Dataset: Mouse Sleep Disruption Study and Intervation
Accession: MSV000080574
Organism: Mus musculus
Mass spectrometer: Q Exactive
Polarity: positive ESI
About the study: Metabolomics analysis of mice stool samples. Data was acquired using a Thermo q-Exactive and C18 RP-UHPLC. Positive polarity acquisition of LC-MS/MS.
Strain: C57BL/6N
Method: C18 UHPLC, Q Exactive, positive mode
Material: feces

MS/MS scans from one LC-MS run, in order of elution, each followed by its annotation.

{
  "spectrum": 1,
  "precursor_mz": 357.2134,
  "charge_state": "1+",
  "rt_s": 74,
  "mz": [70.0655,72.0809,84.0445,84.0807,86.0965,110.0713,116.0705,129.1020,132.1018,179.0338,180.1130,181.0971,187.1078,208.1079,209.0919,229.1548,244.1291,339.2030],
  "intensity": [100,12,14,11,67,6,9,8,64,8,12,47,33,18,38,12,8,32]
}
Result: Ion C16H29N4O5+, likely [M+H]+ of C16H28N4O5; structure open.
Fragment ions: 339.2030 C16H27N4O4+; 244.1291 C10H18N3O4+; 229.1548 C11H21N2O3+; 209.0919 C10H13N2O3+; 208.1079 C10H14N3O2+; 187.1078 C8H15N2O3+; 181.0971 C9H13N2O2+; 180.1130 C9H14N3O+; 179.0338 C9H7O4+; 132.1018 C6H14NO2+; 129.1020 C6H13N2O+; 116.0705 C5H10NO2+; 110.0713 C5H8N3+; 86.0965 C5H12N+; 84.0807 C5H10N+; 84.0445 C4H6NO+; 72.0809 C4H10N+; 70.0655 C4H8N+

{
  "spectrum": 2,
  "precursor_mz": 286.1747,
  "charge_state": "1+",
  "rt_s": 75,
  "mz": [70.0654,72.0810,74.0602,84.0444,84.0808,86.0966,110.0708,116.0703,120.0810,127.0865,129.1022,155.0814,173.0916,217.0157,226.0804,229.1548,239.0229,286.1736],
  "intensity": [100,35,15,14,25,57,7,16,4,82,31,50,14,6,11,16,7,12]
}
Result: Ion C13H24N3O4+, likely [M+H]+ of C13H23N3O4; structure open.
Fragment ions: 286.1736 C13H24N3O4+ precursor; 229.1548 C11H21N2O3+; 173.0916 C7H13N2O3+; 155.0814 C7H11N2O2+; 129.1022 C6H13N2O+; 127.0865 C6H11N2O+; 120.0810 C8H10N+; 116.0703 C5H10NO2+; 110.0708 C5H8N3+; 86.0966 C5H12N+; 84.0808 C5H10N+; 84.0444 C4H6NO+; 74.0602 C3H8NO+; 72.0810 C4H10N+; 70.0654 C4H8N+
Structure candidates for C13H23N3O4 [M+H]+, most likely first: Gly-Pro-Ile, CCC(C)C(NC(=O)C1CCCN1C(=O)CN)C(=O)O: 15%; Gly-Pro-Leu, CC(C)CC(NC(=O)C1CCCN1C(=O)CN)C(=O)O: 10%; something else: 75%

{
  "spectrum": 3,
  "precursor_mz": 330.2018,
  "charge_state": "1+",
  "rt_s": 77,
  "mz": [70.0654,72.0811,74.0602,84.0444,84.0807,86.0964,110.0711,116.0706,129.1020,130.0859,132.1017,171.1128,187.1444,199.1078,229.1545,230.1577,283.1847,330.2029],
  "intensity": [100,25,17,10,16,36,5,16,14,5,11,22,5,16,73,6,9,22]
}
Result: Tentative composition C15H28N3O5+.
Fragment ions: 330.2029 C15H28N3O5+ precursor; 229.1545 C11H21N2O3+; 199.1078 C9H15N2O3+; 187.1444 C9H19N2O2+; 171.1128 C8H15N2O2+; 132.1017 C6H14NO2+; 130.0859 C6H12NO2+; 129.1020 C6H13N2O+; 116.0706 C5H10NO2+; 110.0711 C5H8N3+; 86.0964 C5H12N+; 84.0807 C5H10N+; 84.0444 C4H6NO+; 74.0602 C3H8NO+; 72.0811 C4H10N+; 70.0654 C4H8N+

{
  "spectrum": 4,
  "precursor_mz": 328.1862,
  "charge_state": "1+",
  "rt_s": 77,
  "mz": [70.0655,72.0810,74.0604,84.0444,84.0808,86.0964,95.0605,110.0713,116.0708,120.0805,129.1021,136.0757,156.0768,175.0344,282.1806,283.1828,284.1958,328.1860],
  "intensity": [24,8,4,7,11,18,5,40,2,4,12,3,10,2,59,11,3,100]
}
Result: Level 3: related to the [M+H]+ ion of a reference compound, CCCCCCCCC(=O)NC(Cc1c[nH]cn1)C(=O)O, with +O2 (+31.9898 Da). So [M+H]+ of C15H25N3O5. The link is tentative.
Fragment ions: 328.1860 C15H26N3O5+ precursor; 284.1958 C14H26N3O3+; 282.1806 C14H24N3O3+; 156.0768 C6H10N3O2+; 136.0757 C8H10NO+; 129.1021 C6H13N2O+; 120.0805 C8H10N+; 116.0708 C5H10NO2+; 110.0713 C5H8N3+; 95.0605 C5H7N2+; 86.0964 C5H12N+; 84.0808 C5H10N+; 84.0444 C4H6NO+; 72.0810 C4H10N+; 70.0655 C4H8N+

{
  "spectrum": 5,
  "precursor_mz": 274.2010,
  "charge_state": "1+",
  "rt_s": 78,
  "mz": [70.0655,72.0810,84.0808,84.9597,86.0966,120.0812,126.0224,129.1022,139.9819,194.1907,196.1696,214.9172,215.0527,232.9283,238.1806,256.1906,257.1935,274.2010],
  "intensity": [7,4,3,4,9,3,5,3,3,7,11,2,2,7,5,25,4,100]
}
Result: Ion C14H28NO4+, likely [M+H]+ of C14H27NO4; structure open.
Fragment ions: 274.2010 C14H28NO4+ precursor; 256.1906 C14H26NO3+; 238.1806 C14H24NO2+; 196.1696 C12H22NO+; 194.1907 C13H24N+; 120.0812 C8H10N+; 86.0966 C5H12N+; 84.0808 C5H10N+; 72.0810 C4H10N+; 70.0655 C4H8N+
Structure candidates for C14H27NO4 [M+H]+, most likely first: CC1NC(CCCCCC(O)CC(=O)O)CCC1O (in silico): 15%; CCCC(O)CC1CCCC(CC(O)CC(=O)O)N1 (in silico): 4%; something else: 81%

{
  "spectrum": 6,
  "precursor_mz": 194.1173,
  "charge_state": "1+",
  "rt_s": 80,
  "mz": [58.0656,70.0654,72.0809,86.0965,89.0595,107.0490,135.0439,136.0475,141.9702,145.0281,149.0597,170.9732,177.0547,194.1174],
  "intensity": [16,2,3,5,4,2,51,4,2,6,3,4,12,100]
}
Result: The ion is C11H16NO2+.
Fragment ions: 194.1174 C11H16NO2+ precursor; 149.0597 C9H9O2+; 135.0439 C8H7O2+; 107.0490 C7H7O+; 86.0965 C5H12N+; 72.0809 C4H10N+; 70.0654 C4H8N+; 58.0656 C3H8N+
Structure candidates for C11H16NO2 [M]+, most likely first: (4-carboxyphenyl)methyl-trimethylazanium, C[N+](C)(C)Cc1ccc(C(=O)O)cc1: 15%; something else: 85%

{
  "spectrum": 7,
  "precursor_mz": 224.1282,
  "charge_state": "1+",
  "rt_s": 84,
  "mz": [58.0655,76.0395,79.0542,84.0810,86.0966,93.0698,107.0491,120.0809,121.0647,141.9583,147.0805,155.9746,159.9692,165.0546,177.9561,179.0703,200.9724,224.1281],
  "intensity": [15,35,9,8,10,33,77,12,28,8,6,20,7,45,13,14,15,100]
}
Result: The ion is C12H18NO3+.
Fragment ions: 224.1281 C12H18NO3+ precursor; 179.0703 C10H11O3+; 165.0546 C9H9O3+; 147.0805 C10H11O+; 121.0647 C8H9O+; 120.0809 C8H10N+; 107.0491 C7H7O+; 93.0698 C7H9+; 86.0966 C5H12N+; 84.0810 C5H10N+; 79.0542 C6H7+; 76.0395 C2H6NO2+; 58.0655 C3H8N+

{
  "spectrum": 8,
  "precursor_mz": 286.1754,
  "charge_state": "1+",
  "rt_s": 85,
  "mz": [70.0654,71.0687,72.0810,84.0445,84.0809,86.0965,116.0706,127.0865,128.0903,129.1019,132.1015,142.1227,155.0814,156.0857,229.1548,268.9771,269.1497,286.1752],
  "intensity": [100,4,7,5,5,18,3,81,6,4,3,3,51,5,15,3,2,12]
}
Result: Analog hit: diprotin A | CCC(C)C(N)C(=O)N1CCCC1C(=O)NC(C(=O)O)C(C)CC | [M+H]+ | delta -56.0626 | -C4H8. That gives C13H23N3O4 ([M+H]+). Treat the relationship as a lead only.
Fragment ions: 286.1752 C13H24N3O4+ precursor; 229.1548 C11H21N2O3+; 155.0814 C7H11N2O2+; 132.1015 C6H14NO2+; 129.1019 C6H13N2O+; 127.0865 C6H11N2O+; 116.0706 C5H10NO2+; 86.0965 C5H12N+; 84.0809 C5H10N+; 84.0445 C4H6NO+; 72.0810 C4H10N+; 70.0654 C4H8N+

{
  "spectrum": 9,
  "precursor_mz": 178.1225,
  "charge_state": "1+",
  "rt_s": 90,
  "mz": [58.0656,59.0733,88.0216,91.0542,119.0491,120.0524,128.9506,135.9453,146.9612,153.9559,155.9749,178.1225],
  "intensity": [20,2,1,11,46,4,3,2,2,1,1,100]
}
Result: The ion is C11H16NO+.
Fragment ions: 178.1225 C11H16NO+ precursor; 119.0491 C8H7O+; 91.0542 C7H7+; 58.0656 C3H8N+
Structure candidates for C11H16NO [M]+, most likely first: (3-formylphenyl)methyl-trimethylazanium, C[N+](C)(C)Cc1cccc(C=O)c1: 34%; (2-formylphenyl)methyl-trimethylazanium, C[N+](C)(C)Cc1ccccc1C=O: 27%; trimethyl(phenacyl)azanium, C[N+](C)(C)CC(=O)c1ccccc1: 16%; (4-formylphenyl)methyl-trimethylazanium, C[N+](C)(C)Cc1ccc(C=O)cc1: 4%; something else: 19%

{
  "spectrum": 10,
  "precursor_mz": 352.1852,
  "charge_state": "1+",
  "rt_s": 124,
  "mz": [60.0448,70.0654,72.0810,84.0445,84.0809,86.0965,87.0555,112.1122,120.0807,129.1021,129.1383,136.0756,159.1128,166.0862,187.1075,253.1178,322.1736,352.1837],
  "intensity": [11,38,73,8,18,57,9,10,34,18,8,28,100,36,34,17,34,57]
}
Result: No annotation.

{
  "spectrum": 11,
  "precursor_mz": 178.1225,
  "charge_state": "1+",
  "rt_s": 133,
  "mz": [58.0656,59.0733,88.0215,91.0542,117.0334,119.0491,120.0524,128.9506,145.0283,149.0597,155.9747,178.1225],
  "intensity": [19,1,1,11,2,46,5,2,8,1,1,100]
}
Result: The ion is C11H16NO+.
Fragment ions: 178.1225 C11H16NO+ precursor; 119.0491 C8H7O+; 91.0542 C7H7+; 58.0656 C3H8N+
Structure candidates for C11H16NO [M]+, most likely first: (3-formylphenyl)methyl-trimethylazanium, C[N+](C)(C)Cc1cccc(C=O)c1: 34%; (2-formylphenyl)methyl-trimethylazanium, C[N+](C)(C)Cc1ccccc1C=O: 27%; trimethyl(phenacyl)azanium, C[N+](C)(C)CC(=O)c1ccccc1: 16%; (4-formylphenyl)methyl-trimethylazanium, C[N+](C)(C)Cc1ccc(C=O)cc1: 4%; something else: 19%

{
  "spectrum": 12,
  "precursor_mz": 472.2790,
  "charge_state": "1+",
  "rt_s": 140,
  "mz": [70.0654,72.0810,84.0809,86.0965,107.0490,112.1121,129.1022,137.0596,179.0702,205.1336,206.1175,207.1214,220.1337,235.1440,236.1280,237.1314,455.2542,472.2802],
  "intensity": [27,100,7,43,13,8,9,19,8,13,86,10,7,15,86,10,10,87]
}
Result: Ion C26H38N3O5+, likely [M+H]+ of C26H37N3O5; structure open.
Fragment ions: 472.2802 C26H38N3O5+ precursor; 455.2542 C26H35N2O5+; 236.1280 C13H18NO3+; 235.1440 C13H19N2O2+; 220.1337 C13H18NO2+; 206.1175 C12H16NO2+; 205.1336 C12H17N2O+; 179.0702 C10H11O3+; 137.0596 C8H9O2+; 129.1022 C6H13N2O+; 112.1121 C7H14N+; 107.0490 C7H7O+; 86.0965 C5H12N+; 84.0809 C5H10N+; 72.0810 C4H10N+; 70.0654 C4H8N+
Structure candidates for C26H37N3O5 [M+H]+, most likely first: COc1cc(CCC(=O)NCCCN(CCCCN)C(=O)CCc2ccc(O)cc2)ccc1O (in silico): 12%; COc1cc(CCC(=O)N(CCCCN)CCCNC(=O)CCc2ccc(O)cc2)ccc1O (in silico): 5%; something else: 83%
